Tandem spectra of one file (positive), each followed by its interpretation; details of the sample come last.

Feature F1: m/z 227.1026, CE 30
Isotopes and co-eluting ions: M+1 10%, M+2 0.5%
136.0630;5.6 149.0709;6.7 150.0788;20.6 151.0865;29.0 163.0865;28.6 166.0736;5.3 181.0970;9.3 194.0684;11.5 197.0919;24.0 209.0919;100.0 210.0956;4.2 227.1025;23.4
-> Likely formula C10H14N2O4 ([M+H]+, ion C10H15N2O4+). Likely class: Carboxylic acids and derivatives. tR 113 s.
Fragment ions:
- 149.0709 = C8H9N2O+
- 150.0788 = C8H10N2O+•
- 151.0865 = C8H11N2O+
- 163.0865 = C9H11N2O+
- 181.0970 = C9H13N2O2+
- 194.0684 = C9H10N2O3+•
- 197.0919 = C9H13N2O3+
- 209.0919 = C10H13N2O3+
- 227.1025 = C10H15N2O4+ precursor

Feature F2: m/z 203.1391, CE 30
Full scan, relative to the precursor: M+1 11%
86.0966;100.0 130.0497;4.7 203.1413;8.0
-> Ion formula C9H19N2O3+; adduct and structure open. tR 118 s.
Fragment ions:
- 86.0966 = C5H12N+
- 130.0497 = C5H8NO3+
- 203.1413 = C9H19N2O3+ precursor

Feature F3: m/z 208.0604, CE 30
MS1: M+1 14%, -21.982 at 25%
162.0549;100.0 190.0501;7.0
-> Likely formula C10H9NO4 ([M+H]+, ion C10H10NO4+). tR 119 s.
Fragment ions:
- 162.0549 = C9H8NO2+
- 190.0501 = C10H8NO3+

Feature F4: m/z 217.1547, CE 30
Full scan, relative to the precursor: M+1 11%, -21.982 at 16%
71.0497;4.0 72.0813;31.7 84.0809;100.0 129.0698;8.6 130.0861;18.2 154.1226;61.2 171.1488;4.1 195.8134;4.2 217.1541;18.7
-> Likely formula C10H20N2O3 ([M+H]+, ion C10H21N2O3+). Likely class: Carboxylic acids and derivatives. tR 120 s.
Fragment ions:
- 71.0497 = C4H7O+
- 72.0813 = C4H10N+
- 84.0809 = C5H10N+
- 130.0861 = C6H12NO2+
- 154.1226 = C9H16NO+
- 171.1488 = C9H19N2O+
- 217.1541 = C10H21N2O3+ precursor

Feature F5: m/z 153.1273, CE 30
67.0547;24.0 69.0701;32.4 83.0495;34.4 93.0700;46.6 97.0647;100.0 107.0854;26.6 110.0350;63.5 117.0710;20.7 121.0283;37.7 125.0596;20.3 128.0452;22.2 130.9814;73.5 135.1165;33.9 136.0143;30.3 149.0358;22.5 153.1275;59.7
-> Ion formula C10H17O+; adduct and structure open. tR 125 s.
Fragment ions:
- 67.0547 = C5H7+
- 69.0701 = C5H9+
- 83.0495 = C5H7O+
- 93.0700 = C7H9+
- 97.0647 = C6H9O+
- 107.0854 = C8H11+
- 135.1165 = C10H15+
- 153.1275 = C10H17O+ precursor

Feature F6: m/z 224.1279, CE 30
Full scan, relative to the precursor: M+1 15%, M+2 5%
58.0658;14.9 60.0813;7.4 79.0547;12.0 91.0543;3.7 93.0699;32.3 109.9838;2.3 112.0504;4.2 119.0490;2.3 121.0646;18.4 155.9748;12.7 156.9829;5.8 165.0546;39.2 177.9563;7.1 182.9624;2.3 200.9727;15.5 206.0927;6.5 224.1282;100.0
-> Ion formula C12H18NO3+; adduct and structure open. tR 125 s.
Fragment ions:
- 58.0658 = C3H8N+
- 60.0813 = C3H10N+
- 79.0547 = C6H7+
- 91.0543 = C7H7+
- 93.0699 = C7H9+
- 119.0490 = C8H7O+
- 121.0646 = C8H9O+
- 165.0546 = C9H9O3+
- 224.1282 = C12H18NO3+ precursor

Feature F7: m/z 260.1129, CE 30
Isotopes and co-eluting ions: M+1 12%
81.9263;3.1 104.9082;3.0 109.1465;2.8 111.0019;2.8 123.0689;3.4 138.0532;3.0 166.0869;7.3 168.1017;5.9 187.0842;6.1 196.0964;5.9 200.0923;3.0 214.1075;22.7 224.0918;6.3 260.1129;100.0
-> Ion formula C11H18NO6+; adduct and structure open. tR 127 s.
Ranked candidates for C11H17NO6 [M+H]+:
- COC1=C(NC(C)C(=O)O)CC(O)(CO)CC1=O, p=10%
- 2-[(4-carboxy-4-oxobutanoyl)amino]-4-methylpentanoic acid, CC(C)CC(NC(=O)CCC(=O)C(=O)O)C(=O)O, p=7%
- MSVIII-19, NC(CC1(C(=O)O)CC2OCCCC2O1)C(=O)O, p=5%
- other, p=78%
Fragment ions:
- 166.0869 = C9H12NO2+
- 168.1017 = C9H14NO2+
- 196.0964 = C10H14NO3+
- 200.0923 = C9H14NO4+
- 214.1075 = C10H16NO4+
- 224.0918 = C11H14NO4+
- 260.1129 = C11H18NO6+ precursor

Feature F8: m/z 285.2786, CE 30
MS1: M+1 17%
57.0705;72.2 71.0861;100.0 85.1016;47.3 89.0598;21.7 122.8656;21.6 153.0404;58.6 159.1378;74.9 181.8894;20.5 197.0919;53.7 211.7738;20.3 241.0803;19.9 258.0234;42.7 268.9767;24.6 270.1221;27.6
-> Ion formula C18H37O2+; adduct and structure open. tR 127 s.
Fragment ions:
- 57.0705 = C4H9+
- 71.0861 = C5H11+
- 85.1016 = C6H13+
- 159.1378 = C9H19O2+

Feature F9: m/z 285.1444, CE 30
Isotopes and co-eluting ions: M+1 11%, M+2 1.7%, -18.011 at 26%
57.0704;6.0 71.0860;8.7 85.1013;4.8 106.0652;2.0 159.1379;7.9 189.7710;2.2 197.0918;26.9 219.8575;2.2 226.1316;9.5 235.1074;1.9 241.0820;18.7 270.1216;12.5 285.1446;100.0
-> Palythene, CC=CNC1=C(OC)C(=NCC(=O)O)CC(O)(CO)C1; C13H20N2O5, [M+H]+. No standard was run. tR 144 s.
Ranked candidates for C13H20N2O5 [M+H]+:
- Palythene, CC=CNC1=C(OC)C(=NCC(=O)O)CC(O)(CO)C1, p=93%
- other, p=7%
Fragment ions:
- 57.0704 = C4H9+
- 71.0860 = C5H11+
- 85.1013 = C6H13+
- 106.0652 = C7H8N+
- 159.1379 = C9H19O2+
- 197.0918 = C9H13N2O3+
- 226.1316 = C11H18N2O3+•
- 235.1074 = C12H15N2O3+
- 241.0820 = C10H13N2O5+
- 270.1216 = C12H18N2O5+•
- 285.1446 = C13H21N2O5+ precursor

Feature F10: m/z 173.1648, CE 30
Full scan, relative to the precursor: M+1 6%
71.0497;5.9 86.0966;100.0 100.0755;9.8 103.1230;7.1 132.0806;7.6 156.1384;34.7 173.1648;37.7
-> Likely formula C9H20N2O ([M+H]+, ion C9H21N2O+). Likely class: Carboximidic acids and derivatives. tR 149 s.
Ranked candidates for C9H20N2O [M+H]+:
- N-(5-aminopentyl)butanamide, CCCC(=O)NCCCCCN (in silico), p=11%
- N-(5-aminopentyl)-2-methylpropanamide, CC(C)C(=O)NCCCCCN, p=5%
- other, p=84%
Fragment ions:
- 71.0497 = C4H7O+
- 86.0966 = C5H12N+
- 100.0755 = C5H10NO+
- 103.1230 = C5H15N2+
- 156.1384 = C9H18NO+
- 173.1648 = C9H21N2O+ precursor

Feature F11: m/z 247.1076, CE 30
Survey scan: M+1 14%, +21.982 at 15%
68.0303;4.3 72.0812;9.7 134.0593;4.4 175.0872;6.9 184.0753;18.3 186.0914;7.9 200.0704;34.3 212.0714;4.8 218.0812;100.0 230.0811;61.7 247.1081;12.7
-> Likely formula C13H14N2O3 ([M+H]+, ion C13H15N2O3+). tR 149 s.
Ranked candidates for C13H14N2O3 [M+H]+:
- CC1(C(=O)O)NCCc2c1[nH]c1ccc(O)cc21, p=41%
- O=C(O)CC1NCCc2c1[nH]c1ccc(O)cc21 (in silico), p=3%
- other, p=56%
Fragment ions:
- 72.0812 = C4H10N+
- 134.0593 = C8H8NO+
- 175.0872 = C10H11N2O+
- 184.0753 = C12H10NO+
- 186.0914 = C12H12NO+
- 200.0704 = C12H10NO2+
- 212.0714 = C13H10NO2+
- 218.0812 = C12H12NO3+
- 230.0811 = C13H12NO3+
- 247.1081 = C13H15N2O3+ precursor

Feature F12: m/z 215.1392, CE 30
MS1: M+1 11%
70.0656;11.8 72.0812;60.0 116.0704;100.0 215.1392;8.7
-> Level 2: Valylproline | C10H18N2O3 | [M+H]+ | CC(C)C(N)C(=O)N1CCCC1C(=O)O. tR 152 s.
Fragment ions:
- 70.0656 = C4H8N+ pyrrolinium (proline/pyrrolidine immonium)
- 72.0812 = C4H10N+ valine immonium
- 116.0704 = C5H10NO2+ from *N1CCCC1C(=O)O
- 215.1392 = C10H19N2O3+ precursor

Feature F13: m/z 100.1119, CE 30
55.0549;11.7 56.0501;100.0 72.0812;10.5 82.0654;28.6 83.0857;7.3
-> Likely formula C6H13N ([M+H]+, ion C6H14N+). tR 155 s.
Ranked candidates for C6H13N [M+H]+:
- Cyclohexylamine, NC1CCCCC1, p=21%
- 4-Methylpiperidine, CC1CCNCC1, p=8%
- Hexamethyleneimine, C1CCCNCC1, p=3%
- other, p=68%
Fragment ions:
- 55.0549 = C4H7+
- 56.0501 = C3H6N+
- 72.0812 = C4H10N+
- 83.0857 = C6H11+

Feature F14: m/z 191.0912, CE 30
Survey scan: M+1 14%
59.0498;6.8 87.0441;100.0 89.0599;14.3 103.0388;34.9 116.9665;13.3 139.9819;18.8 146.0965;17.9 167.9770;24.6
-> Ion formula C8H15O5+; adduct and structure open. tR 162 s.
Fragment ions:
- 59.0498 = C3H7O+
- 87.0441 = C4H7O2+
- 89.0599 = C4H9O2+
- 103.0388 = C4H7O3+

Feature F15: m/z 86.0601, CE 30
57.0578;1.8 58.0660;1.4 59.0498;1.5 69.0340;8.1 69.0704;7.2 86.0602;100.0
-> Likely formula C4H7NO ([M+H]+, ion C4H8NO+). tR 162 s.
Ranked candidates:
- 2-Pyrrolidinone, OC1=NCCC1 as [M+H]+, p=6%
- gamma-Aminobutyric acid, NCCCC(=O)O as [M+H-H2O]+, p=4%
- other, p=90%
Fragment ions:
- 58.0660 = C3H8N+
- 59.0498 = C3H7O+
- 69.0340 = C4H5O+
- 86.0602 = C4H8NO+ precursor

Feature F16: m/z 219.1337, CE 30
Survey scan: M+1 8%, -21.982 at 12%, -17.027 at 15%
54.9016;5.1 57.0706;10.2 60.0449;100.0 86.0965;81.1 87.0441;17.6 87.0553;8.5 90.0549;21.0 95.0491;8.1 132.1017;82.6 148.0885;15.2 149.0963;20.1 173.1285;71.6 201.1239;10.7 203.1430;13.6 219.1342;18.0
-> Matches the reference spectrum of Serylleucine. Formula C9H18N2O4, ion [M+H]+, structure CC(C)CC(NC(=O)C(N)CO)C(=O)O. Isomers are not excluded. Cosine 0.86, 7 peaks. tR 163 s.
Fragment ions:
- 60.0449 = C2H6NO+
- 86.0965 = C5H12N+
- 87.0553 = C3H7N2O+
- 90.0549 = C3H8NO2+
- 132.1017 = C6H14NO2+
- 173.1285 = C8H17N2O2+
- 201.1239 = C9H17N2O3+
- 219.1342 = C9H19N2O4+ precursor

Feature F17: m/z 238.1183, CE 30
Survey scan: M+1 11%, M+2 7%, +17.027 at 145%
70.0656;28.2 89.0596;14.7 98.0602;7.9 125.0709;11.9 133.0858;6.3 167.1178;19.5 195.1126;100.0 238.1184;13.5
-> Ion formula C11H16N3O3+; adduct and structure open. tR 163 s.
Fragment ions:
- 70.0656 = C4H8N+
- 98.0602 = C5H8NO+
- 125.0709 = C6H9N2O+
- 167.1178 = C9H15N2O+
- 195.1126 = C10H15N2O2+
- 238.1184 = C11H16N3O3+ precursor

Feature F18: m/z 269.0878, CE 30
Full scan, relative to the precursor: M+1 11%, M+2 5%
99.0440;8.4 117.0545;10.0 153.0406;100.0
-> Likely formula C10H12N4O5 ([M+H]+, ion C10H13N4O5+). tR 168 s.
Ranked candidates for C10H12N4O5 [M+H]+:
- O=c1[nH]c(=O)c2ncn(C3CC(O)C(CO)O3)c2[nH]1, p=6%
- xanthosine, O=c1nc(O)c2c(ncn2C2CC(O)C(CO)O2)[nH]1, p=4%
- other, p=90%
Fragment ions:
- 99.0440 = C5H7O2+
- 117.0545 = C5H9O3+
- 153.0406 = C5H5N4O2+

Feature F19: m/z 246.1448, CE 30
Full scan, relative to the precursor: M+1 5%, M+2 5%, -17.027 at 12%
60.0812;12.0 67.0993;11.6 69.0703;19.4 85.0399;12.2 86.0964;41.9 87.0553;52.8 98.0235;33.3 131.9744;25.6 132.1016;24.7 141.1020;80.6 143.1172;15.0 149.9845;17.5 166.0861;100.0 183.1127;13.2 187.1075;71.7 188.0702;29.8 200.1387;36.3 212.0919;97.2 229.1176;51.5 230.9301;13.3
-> Likely formula C10H19N3O4 ([M+H]+, ion C10H20N3O4+). tR 176 s.
Fragment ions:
- 60.0812 = C3H10N+
- 69.0703 = C5H9+
- 85.0399 = C3H5N2O+
- 86.0964 = C5H12N+
- 87.0553 = C3H7N2O+
- 98.0235 = C4H4NO2+
- 132.1016 = C6H14NO2+
- 141.1020 = C7H13N2O+
- 143.1172 = C7H15N2O+
- 166.0861 = C9H12NO2+
- 183.1127 = C9H15N2O2+
- 187.1075 = C8H15N2O3+
- 200.1387 = C9H18N3O2+
- 229.1176 = C10H17N2O4+

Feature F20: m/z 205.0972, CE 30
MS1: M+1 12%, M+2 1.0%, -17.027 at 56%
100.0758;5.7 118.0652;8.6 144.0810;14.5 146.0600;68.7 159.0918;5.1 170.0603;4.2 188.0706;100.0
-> C11H12N2O2, seen as [M+H]+. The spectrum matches Tryptophan, NC(Cc1c[nH]c2ccccc12)C(=O)O (MSI level 2). The isomer O=C(O)CNCc1c[nH]c2ccccc12 fits about as well. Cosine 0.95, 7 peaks. tR 177 s.
Fragment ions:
- 118.0652 = C8H8N+
- 144.0810 = C10H10N+
- 146.0600 = C9H8NO+
- 159.0918 = C10H11N2+
- 170.0603 = C11H8NO+
- 188.0706 = C11H10NO2+

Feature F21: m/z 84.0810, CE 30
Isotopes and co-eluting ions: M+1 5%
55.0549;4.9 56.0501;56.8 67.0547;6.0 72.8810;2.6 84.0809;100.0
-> Ion formula C5H10N+; adduct and structure open. tR 178 s.
Ranked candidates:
- Prolinol, OCC1CCCN1 as [M+H-H2O]+, p=21%
- piperidin-3-ol, OC1CCCNC1 as [M+H-H2O]+, p=10%
- Tetrahydropyridine, C1=CNCCC1 as [M+H]+, p=5%
- other, p=64%
Fragment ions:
- 55.0549 = C4H7+
- 56.0501 = C3H6N+
- 67.0547 = C5H7+
- 84.0809 = C5H10N+ precursor

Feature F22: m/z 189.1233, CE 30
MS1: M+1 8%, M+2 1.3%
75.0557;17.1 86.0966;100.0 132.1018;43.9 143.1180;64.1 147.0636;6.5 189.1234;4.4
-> Likely formula C8H16N2O3 ([M+H]+, ion C8H17N2O3+). tR 186 s.
Ranked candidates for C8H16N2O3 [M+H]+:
- Gly-Ile, CCC(C)C(NC(=O)CN)C(=O)O, p=15%
- Gly-Leu, CC(C)CC(NC(=O)CN)C(=O)O, p=12%
- other, p=73%
Fragment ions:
- 75.0557 = C2H7N2O+
- 86.0966 = C5H12N+
- 132.1018 = C6H14NO2+
- 143.1180 = C7H15N2O+
- 189.1234 = C8H17N2O3+ precursor

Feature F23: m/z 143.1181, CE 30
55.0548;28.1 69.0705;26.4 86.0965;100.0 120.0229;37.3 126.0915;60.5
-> Ion formula C7H15N2O+; adduct and structure open. tR 193 s.
Fragment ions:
- 55.0548 = C4H7+
- 69.0705 = C5H9+
- 86.0965 = C5H12N+
- 126.0915 = C7H12NO+

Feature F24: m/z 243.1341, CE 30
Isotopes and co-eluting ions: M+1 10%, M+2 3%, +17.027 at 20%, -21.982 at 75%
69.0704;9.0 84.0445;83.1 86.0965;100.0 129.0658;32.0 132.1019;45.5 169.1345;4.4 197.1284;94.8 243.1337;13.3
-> Ion formula C11H19N2O4+; adduct and structure open. Likely class: Carboxylic acids and derivatives. tR 198 s.
Fragment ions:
- 69.0704 = C5H9+
- 84.0445 = C4H6NO+
- 86.0965 = C5H12N+
- 129.0658 = C5H9N2O2+
- 132.1019 = C6H14NO2+
- 169.1345 = C9H17N2O+
- 197.1284 = C10H17N2O2+
- 243.1337 = C11H19N2O4+ precursor

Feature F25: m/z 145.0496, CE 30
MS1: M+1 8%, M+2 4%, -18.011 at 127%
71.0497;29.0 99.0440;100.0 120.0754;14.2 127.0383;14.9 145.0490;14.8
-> Ion formula C6H9O4+; adduct and structure open. tR 199 s.
Fragment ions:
- 71.0497 = C4H7O+
- 99.0440 = C5H7O2+
- 127.0383 = C6H7O3+
- 145.0490 = C6H9O4+ precursor

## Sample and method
MS platform: Thermo Scientific Q Exactive Plus
